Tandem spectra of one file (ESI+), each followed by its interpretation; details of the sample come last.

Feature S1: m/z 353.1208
67.0550; 7 C5H7+,
76.0761; 6,
81.0705; 7 C6H9+,
93.0708; 7 C7H9+,
97.0288; 7 C5H5O2+,
105.0698; 6 C8H9+,
105.1133; 6,
116.9863; 7,
121.0267; 9 C5H6NaO2+,
121.1016; 9 C9H13+,
123.1169; 7 C9H15+,
166.9300; 5,
167.1045; 7 C8H16NaO2+,
171.7946; 6,
206.0807; 10,
209.0058; 53 C7H6NaO6+,
227.0157; 9 C7H8NaO7+,
353.1203; 100 C15H22NaO8+ (precursor)
Assignment: The ion is C15H22NaO8+. Estimated probability 0.94. Energy setting: 27.5.

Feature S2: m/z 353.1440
57.0343; 5 C3H5O+,
57.0708; 63 C4H9+,
85.0291; 9 C4H5O2+,
85.0654; 72 C5H9O+,
95.0133; 7 C5H3O2+,
103.0758; 8 C5H11O2+,
141.0182; 15 C6H5O4+,
146.0601; 20,
155.0854; 3,
159.1016; 100 C8H15O3+,
173.0961; 7 C12H13O+,
177.1122; 31 C8H17O4+,
191.1429; 7,
192.0654; 10
Assignment: Ion C14H25O10+, likely [M+H]+ of C14H24O10; structure open. Estimated probability 0.98. Energy setting: 27.5.

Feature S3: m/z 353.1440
57.0343; 5 C3H5O+,
57.0708; 63 C4H9+,
85.0291; 9 C4H5O2+,
85.0654; 72 C5H9O+,
95.0133; 7 C5H3O2+,
103.0758; 8 C5H11O2+,
141.0182; 15 C6H5O4+,
146.0601; 20,
155.0854; 3,
159.1016; 100 C8H15O3+,
173.0961; 7 C12H13O+,
177.1122; 31 C8H17O4+,
191.1429; 7,
192.0654; 10
Assignment: Ion C14H25O10+, likely [M+H]+ of C14H24O10; structure open. Estimated probability 0.98. Energy setting: 27.5.

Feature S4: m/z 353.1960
69.0343; 17 C4H5O+,
69.0707; 11 C5H9+,
81.0707; 10 C6H9+,
85.0291; 8 C4H5O2+,
95.0861; 8 C7H11+,
105.0703; 7 C8H9+,
107.0861; 13 C8H11+,
109.0652; 8 C7H9O+,
119.0859; 10 C9H11+,
121.1015; 11 C9H13+,
133.1013; 11 C10H13+,
135.0806; 12 C9H11O+,
135.1170; 8 C10H15+,
163.1483; 12 C12H19+,
173.0963; 8 C12H13O+,
173.1326; 17 C13H17+,
175.1482; 8 C13H19+,
191.1432; 100 C13H19O+
Assignment: The ion is C19H29O6+. Estimated probability 0.99. Energy setting: 27.5.

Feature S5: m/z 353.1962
69.0343; 36 C4H5O+,
85.0291; 80 C4H5O2+,
87.0447; 31 C4H7O2+,
93.0705; 18 C7H9+,
97.0290; 25 C5H5O2+,
105.0703; 31 C8H9+,
107.0860; 24 C8H11+,
115.0393; 100 C5H7O3+,
119.0858; 31 C9H11+,
121.1015; 33 C9H13+,
127.0392; 36 C6H7O3+,
131.0857; 32 C10H11+,
133.0497; 20 C5H9O4+,
133.1013; 19 C10H13+,
145.0498; 33 C6H9O4+,
145.1009; 17 C11H13+,
173.1326; 96 C13H17+,
175.1482; 58 C13H19+
Assignment: The ion is C19H29O6+. Estimated probability 1.00. Energy setting: 27.5.

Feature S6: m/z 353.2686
55.0552; 8 C4H7+,
57.0708; 100 C4H9+,
67.0551; 25 C5H7+,
69.0707; 40 C5H9+,
71.0501; 5 C4H7O+,
79.0549; 17 C6H7+,
81.0706; 9 C6H9+,
83.0863; 10 C6H11+,
93.0704; 22 C7H9+,
95.0861; 7 C7H11+,
97.0654; 11 C6H9O+,
107.0859; 19 C8H11+,
109.1015; 14 C8H13+,
111.0808; 5 C7H11O+,
127.1119; 53 C8H15O+,
135.1170; 30 C10H15+,
153.1274; 16 C10H17O+,
353.2686; 83 C21H37O4+ (precursor)
Assignment: The ion is C21H37O4+. Estimated probability 1.00. Energy setting: 27.5.

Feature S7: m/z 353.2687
67.0550; 87 C5H7+,
79.0549; 46 C6H7+,
81.0706; 98 C6H9+,
84.0815; 25,
91.0547; 31 C7H7+,
93.0705; 67 C7H9+,
95.0860; 64 C7H11+,
107.0858; 34 C8H11+,
109.1015; 33 C8H13+,
119.0858; 18 C9H11+,
121.1015; 30 C9H13+,
131.0853; 19 C10H11+,
135.1168; 29 C10H15+,
145.1008; 17 C11H13+,
243.2113; 27 C18H27+,
261.2213; 100 C18H29O+,
336.1801; 18,
353.2673; 37 C21H37O4+ (precursor)
Assignment: MG 18:3, C21H36O4, [M+H]+ (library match). Class: monoacylglycerol. Energy setting: 27.5.

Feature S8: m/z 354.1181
85.0290; 4,
146.0600; 100 C9H8NO+,
147.0635; 4,
192.0654; 45 C10H10NO3+
Assignment: The ion is C16H20NO8+. Estimated probability 1.00. Energy setting: 27.5.

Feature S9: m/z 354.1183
85.0290; 3,
146.0600; 100 C9H8NO+,
147.0635; 4,
192.0655; 47 C10H10NO3+
Assignment: Ion C16H20NO8+, likely [M+H]+ of C16H19NO8; structure open. Estimated probability 0.99. Energy setting: 27.5.

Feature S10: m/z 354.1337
135.0441; 13 C8H7O2+ methylenedioxybenzyl or methoxybenzoyl,
161.0598; 4 C10H9O2+,
163.0390; 9 C9H7O3+,
188.0705; 10 C11H10NO2+,
189.0685; 12,
217.0648; 15 C16H9O+,
235.0752; 5 C16H11O2+,
237.0908; 4 C16H13O2+,
247.0754; 53 C17H11O2+,
248.0788; 4,
265.0859; 5 C17H13O3+,
275.0702; 100 C18H11O3+,
276.0735; 8,
295.0969; 6 C18H15O4+,
305.0806; 21 C19H13O4+,
323.0912; 19 C19H15O5+,
336.1228; 5 C20H18NO4+,
354.1336; 97 C20H20NO5+ (precursor)
Assignment: Neutral formula C20H19NO5 ([M+H]+); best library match Chelidonine, SMILES CN1Cc2c(ccc3c2OCO3)C2C(O)Cc3cc4c(cc3C21)OCO4. Belongs to Alkaloids and derivatives > Benzophenanthridine alkaloids. Energy setting: 27.5.

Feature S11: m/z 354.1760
55.0187; 7 C3H3O+,
57.0344; 6 C3H5O+,
61.0292; 5 C2H5O2+,
69.0343; 35 C4H5O+,
73.0292; 7 C3H5O2+,
81.0342; 21 C5H5O+,
85.0291; 100 C4H5O2+,
87.0083; 51 C3H3O3+,
97.0289; 35 C5H5O2+,
99.0445; 11 C5H7O2+,
105.0187; 86 C3H5O4+,
109.0289; 26 C6H5O2+,
127.0391; 75 C6H7O3+,
145.0496; 33 C6H9O4+,
159.0290; 12 C6H7O5+,
231.0499; 25,
249.0616; 6,
320.1854; 9
Assignment: Ion C14H28NO9+, likely [M+NH4]+ of C14H24O9; structure open. Class: Fatty Acyls. Estimated probability 0.98. Energy setting: 27.5.
Candidates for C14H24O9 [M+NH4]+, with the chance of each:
- CC(C)CCOC1OC(COC(=O)CC(=O)O)C(O)C(O)C1O (in silico) (0.07)
- CCCCCOC1OC(COC(=O)CC(=O)O)C(O)C(O)C1O (in silico) (0.05)
- other (0.88)

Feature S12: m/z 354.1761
57.0343; 5 C3H5O+,
61.0292; 5 C2H5O2+,
69.0343; 23 C4H5O+,
73.0292; 6 C3H5O2+,
81.0343; 12 C5H5O+,
85.0291; 69 C4H5O2+,
87.0447; 22 C4H7O2+,
97.0290; 22 C5H5O2+,
99.0446; 5 C5H7O2+,
109.0289; 8 C6H5O2+,
115.0393; 100 C5H7O3+,
127.0392; 38 C6H7O3+,
133.0497; 34 C5H9O4+,
145.0496; 48 C6H9O4+,
163.0601; 7 C6H11O5+,
259.0815; 12 C11H15O7+,
277.0919; 20 C11H17O8+,
320.1850; 6
Assignment: Ion C14H28NO9+, likely [M+NH4]+ of C14H24O9; structure open. Estimated probability 0.99. Energy setting: 27.5.

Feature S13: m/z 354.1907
69.0343; 3 C4H5O+,
70.0660; 4 C4H8N+,
71.0499; 2 C4H7O+,
84.0815; 17 C5H10N+,
85.0290; 4 C4H5O2+,
105.0188; 3 C3H5O4+,
122.0967; 5 C8H12N+,
127.0393; 4 C6H7O3+,
136.1122; 5 C9H14N+,
137.1201; 2,
210.1490; 7 C12H20NO2+,
248.1647; 9 C15H22NO2+,
262.1437; 4 C15H20NO3+,
294.1700; 2 C16H24NO4+,
308.1857; 4 C17H26NO4+,
336.1800; 17 C18H26NO5+,
336.2177; 7,
354.1907; 100 C18H28NO6+ (precursor)
Assignment: Ion C18H28NO6+, likely [M+H]+ of C18H27NO6; structure open. Estimated probability 0.90. Energy setting: 27.5.

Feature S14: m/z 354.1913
70.0659; 5 C4H8N+,
71.0500; 4 C4H7O+,
83.0735; 1,
84.0815; 22 C5H10N+,
97.0892; 2,
108.0813; 2 C7H10N+,
122.0966; 6 C8H12N+,
124.1123; 2 C8H14N+,
136.1122; 5 C9H14N+,
137.1201; 4,
138.1281; 2 C9H16N+,
150.1276; 2 C10H16N+,
155.0706; 2 C8H11O3+,
164.1437; 2 C11H18N+,
210.1489; 10 C12H20NO2+,
336.1805; 20 C18H26NO5+,
337.1847; 2,
354.1909; 100 C18H28NO6+ (precursor)
Assignment: Ion C18H28NO6+, likely [M+H]+ of C18H27NO6; structure open. Estimated probability 0.94. Energy setting: 27.5.

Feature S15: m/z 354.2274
55.0187; 2 C3H3O+,
105.0339; 2 C7H5O+,
110.0969; 3 C7H12N+,
125.0598; 3 C7H9O2+,
136.1121; 7 C9H14N+,
162.1278; 2 C11H16N+,
174.1280; 2 C12H16N+,
210.1488; 3 C12H20NO2+,
222.1485; 3 C13H20NO2+,
248.1645; 49 C15H22NO2+,
249.1679; 3,
280.1907; 3 C16H26NO3+,
322.2013; 12 C18H28NO4+,
336.2167; 31 C19H30NO4+,
337.2202; 3,
354.2274; 100 C19H32NO5+ (precursor)
Assignment: Ion C19H32NO5+, likely [M+H]+ of C19H31NO5; structure open. Estimated probability 0.97. Energy setting: 27.5.

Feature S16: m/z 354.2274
55.0188; 2 C3H3O+,
84.0814; 3 C5H10N+,
110.0968; 3 C7H12N+,
125.0598; 3 C7H9O2+,
136.1121; 8 C9H14N+,
162.1279; 4 C11H16N+,
174.1275; 2,
210.1485; 3 C12H20NO2+,
222.1485; 3 C13H20NO2+,
248.1645; 53 C15H22NO2+,
249.1686; 3,
280.1910; 3 C16H26NO3+,
322.2010; 12 C18H28NO4+,
336.2166; 39 C19H30NO4+,
337.2188; 3,
354.2275; 100 C19H32NO5+ (precursor)
Assignment: Ion C19H32NO5+, likely [M+H]+ of C19H31NO5; structure open. Estimated probability 0.97. Energy setting: 27.5.

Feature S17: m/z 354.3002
67.0550; 18 C5H7+,
70.0660; 26 C4H8N+,
71.0498; 23 C4H7O+,
71.0862; 13 C5H11+,
84.0815; 100 C5H10N+,
95.0861; 19 C7H11+,
97.0891; 16,
122.0968; 26 C8H12N+,
123.1044; 12,
136.1118; 29 C9H14N+,
137.1199; 18,
138.1275; 17 C9H16N+,
164.1436; 19 C11H18N+,
179.1429; 31 C12H19O+,
210.1493; 47 C12H20NO2+,
277.2163; 40 C18H29O2+,
309.2422; 15 C19H33O3+,
336.1796; 78
Assignment: The ion is C21H40NO3+. Estimated probability 0.93. Energy setting: 27.5.

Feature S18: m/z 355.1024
89.0391; 5 C7H5+,
117.0338; 8 C8H5O+,
135.0441; 14 C8H7O2+,
145.0285; 10 C9H5O2+,
163.0390; 100 C9H7O3+
Assignment: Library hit: Chlorogenic Acid; C16H18O9; [M+H]+; C(=O)(O)C1(O)CC(O)C(O)C(OC(=O)C=Cc2ccc(O)c(O)c2)C1. Alternative with the same formula: Cryptochlorogenic acid (O=C(C=Cc1ccc(O)c(O)c1)OC1C(O)CC(O)(C(=O)O)CC1O). Class: Organic oxygen compounds > Organooxygen compounds. Energy setting: 27.5.

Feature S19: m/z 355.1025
89.0392; 6 C7H5+,
117.0339; 9 C8H5O+,
135.0442; 16 C8H7O2+,
145.0285; 13 C9H5O2+,
163.0391; 100 C9H7O3+,
164.0427; 3
Assignment: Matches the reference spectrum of Chlorogenic Acid. Formula C16H18O9, ion [M+H]+, structure O=C(C=Cc1ccc(O)c(O)c1)OC1CC(O)(C(=O)O)CC(O)C1O. Alternative with the same formula: Cryptochlorogenic acid (O=C(C=Cc1ccc(O)c(O)c1)OC1C(O)CC(O)(C(=O)O)CC1O). Belongs to Organic oxygen compounds > Organooxygen compounds. Energy setting: 27.5.

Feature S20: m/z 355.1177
91.0548; 12 C7H7+,
95.0496; 6 C6H7O+,
102.0469; 16 C8H6+•,
103.0548; 14 C8H7+,
123.0444; 6 C7H7O2+,
130.0415; 11 C9H6O+•,
131.0494; 10 C9H7O+,
133.0648; 4 C9H9O+,
147.0441; 14 C9H7O2+,
149.0597; 12 C9H9O2+,
161.0598; 12 C10H9O2+,
162.0677; 27 C10H10O2+•,
177.0547; 14 C10H9O3+,
193.0496; 11 C10H9O4+,
231.0655; 5 C13H11O4+,
323.0913; 100 C19H15O5+,
324.0951; 8,
355.1169; 10 C20H19O6+ (precursor)
Assignment: Ion C20H19O6+, likely [M+H]+ of C20H18O6; structure open. Estimated probability 0.83. Energy setting: 27.5.

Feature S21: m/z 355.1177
91.0548; 17 C7H7+,
95.0496; 7 C6H7O+,
102.0468; 19 C8H6+•,
103.0547; 18 C8H7+,
105.0704; 6 C8H9+,
119.0494; 5 C8H7O+,
123.0443; 8 C7H7O2+,
130.0415; 16 C9H6O+•,
131.0495; 12 C9H7O+,
147.0441; 16 C9H7O2+,
149.0598; 13 C9H9O2+,
161.0597; 13 C10H9O2+,
162.0676; 28 C10H10O2+•,
177.0547; 12 C10H9O3+,
193.0498; 12 C10H9O4+,
323.0912; 100 C19H15O5+,
324.0946; 9,
355.1177; 7 C20H19O6+ (precursor)
Assignment: Ion C20H19O6+, likely [M+H]+ of C20H18O6; structure open. Estimated probability 0.83. Energy setting: 27.5.

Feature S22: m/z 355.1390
69.0343; 16 C4H5O+,
79.0549; 14 C6H7+,
91.0548; 14 C7H7+,
95.0498; 9 C6H7O+,
97.0654; 21 C6H9O+,
105.0703; 76 C8H9+,
131.0858; 11 C10H11+,
133.0652; 12 C9H9O+,
133.1012; 9 C10H13+,
145.1012; 100 C11H13+,
158.0726; 12 C11H10O+•,
159.1170; 31 C12H15+,
161.0961; 10 C11H13O+,
173.0962; 49 C12H13O+,
187.1116; 28 C13H15O+,
205.1224; 60 C13H17O2+,
215.1067; 71 C14H15O2+,
233.1173; 14 C14H17O3+
Assignment: Ion C17H23O8+, likely [M+H]+ of C17H22O8; structure open. Estimated probability 0.94. Energy setting: 27.5.

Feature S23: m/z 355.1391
79.0549; 25 C6H7+,
91.0548; 21 C7H7+,
93.0705; 21 C7H9+,
97.0654; 15 C6H9O+,
105.0703; 71 C8H9+,
107.0859; 19 C8H11+,
121.0652; 32 C8H9O+,
133.0649; 24 C9H9O+,
145.0648; 13 C10H9O+,
145.1012; 57 C11H13+,
158.0728; 21 C11H10O+•,
159.1169; 31 C12H15+,
173.0962; 100 C12H13O+,
187.1118; 49 C13H15O+,
197.0962; 14 C14H13O+,
205.1225; 23 C13H17O2+,
215.1068; 55 C14H15O2+,
233.1172; 30 C14H17O3+
Assignment: Ion C17H23O8+, likely [M+H]+ of C17H22O8; structure open. Estimated probability 0.96. Energy setting: 27.5.

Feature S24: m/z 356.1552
57.0343; 5 C3H5O+,
61.0292; 8 C2H5O2+,
69.0343; 29 C4H5O+,
73.0292; 8 C3H5O2+,
81.0342; 18 C5H5O+,
85.0290; 97 C4H5O2+,
87.0446; 23 C4H7O2+,
91.0395; 6 C3H7O3+,
97.0289; 26 C5H5O2+,
99.0444; 6 C5H7O2+,
109.0287; 11 C6H5O2+,
115.0393; 100 C5H7O3+,
127.0391; 44 C6H7O3+,
133.0496; 41 C5H9O4+,
145.0495; 58 C6H9O4+,
163.0601; 12 C6H11O5+,
259.0812; 15 C11H15O7+,
277.0917; 28 C11H17O8+
Assignment: Ion C13H26NO10+, likely [M+NH4]+ of C13H22O10; structure open. Estimated probability 0.98. Energy setting: 27.5.

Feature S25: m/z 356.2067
95.0496; 2 C6H7O+,
136.1120; 2 C9H14N+,
160.1123; 2 C11H14N+,
162.1279; 5 C11H16N+,
163.0390; 6 C9H7O3+,
164.0424; 7,
176.1434; 2 C12H18N+,
178.1223; 2 C11H16NO+,
210.1490; 3 C12H20NO2+,
216.1380; 2,
234.1488; 8 C14H20NO2+,
248.1646; 7 C15H22NO2+,
250.1802; 2 C15H24NO2+,
252.1595; 15 C14H22NO3+,
292.1905; 22 C17H26NO3+,
310.2010; 14 C17H28NO4+,
338.1961; 11 C18H28NO5+,
356.2066; 100 C18H30NO6+ (precursor)
Assignment: The ion is C18H30NO6+. Estimated probability 1.00. Energy setting: 27.5.

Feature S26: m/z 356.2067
85.0291; 4 C4H5O2+,
94.0655; 2 C6H8N+,
110.0969; 3 C7H12N+,
122.0967; 2 C8H12N+,
124.1125; 3 C8H14N+,
125.0598; 2 C7H9O2+,
136.1121; 8 C9H14N+,
162.1279; 5 C11H16N+,
236.1645; 11 C14H22NO2+,
238.1439; 2 C13H20NO3+,
254.1755; 4 C14H24NO3+,
264.1595; 33 C15H22NO3+,
265.1635; 2,
282.1694; 5 C15H24NO4+,
320.1856; 3 C18H26NO4+,
338.1960; 19 C18H28NO5+,
339.2005; 2,
356.2066; 100 C18H30NO6+ (precursor)
Assignment: The ion is C18H30NO6+. Estimated probability 1.00. Energy setting: 27.5.

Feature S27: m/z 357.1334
55.0187; 17 C3H3O+,
122.0363; 14 C7H6O2+•,
137.0598; 100 C8H9O2+,
161.0597; 21 C10H9O2+,
165.0546; 21 C9H9O3+,
218.0727; 14 C16H10O+•,
219.0804; 23 C16H11O+,
235.0745; 14 C16H11O2+,
246.0665; 17,
247.0757; 23 C17H11O2+,
261.0919; 22 C18H13O2+,
277.0854; 19 C18H13O3+,
279.1016; 15 C18H15O3+,
289.0860; 38 C19H13O3+,
307.0964; 56 C19H15O4+,
321.1125; 48 C20H17O4+,
327.1225; 30 C19H19O5+,
339.1226; 34 C20H19O5+
Assignment: The ion is C20H21O6+. Estimated probability 1.00. Energy setting: 27.5.

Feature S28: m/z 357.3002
55.0551; 75 C4H7+,
57.0707; 41 C4H9+,
67.0551; 79 C5H7+,
69.0707; 100 C5H9+,
79.0550; 48 C6H7+,
81.0706; 85 C6H9+,
83.0863; 72 C6H11+,
93.0705; 53 C7H9+,
95.0861; 86 C7H11+,
97.1018; 49 C7H13+,
107.0859; 44 C8H11+,
109.1016; 47 C8H13+,
121.1015; 83 C9H13+,
135.1169; 69 C10H15+,
149.1325; 35 C11H17+,
247.2424; 77 C18H31+,
265.2525; 82 C18H33O+,
339.2892; 64 C21H39O3+
Assignment: MG 18:1, C21H40O4, [M+H]+ (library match). Class: monoacylglycerol. Energy setting: 27.5.

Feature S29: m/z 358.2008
69.0343; 1 C4H5O+,
91.0546; 2 C7H7+,
93.0704; 1 C7H9+,
96.0813; 2 C6H10N+,
105.0702; 1 C8H9+,
125.0234; 2 C6H5O3+,
136.1121; 1 C9H14N+,
138.1278; 9 C9H16N+,
162.0917; 1 C10H12NO+,
175.0755; 1 C11H11O2+,
176.1438; 2 C12H18N+,
203.0710; 2 C12H11O3+,
204.1384; 11 C13H18NO+,
205.1436; 1,
243.1019; 2 C15H15O3+,
245.1176; 6 C15H17O3+,
260.1647; 1 C16H22NO2+,
358.2011; 100 C21H28NO4+ (precursor)
Assignment: The ion is C21H28NO4+. Estimated probability 0.99. Energy setting: 27.5.

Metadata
Organism listed for the study: Stemona japonica
MS platform: Q Exactive
Project: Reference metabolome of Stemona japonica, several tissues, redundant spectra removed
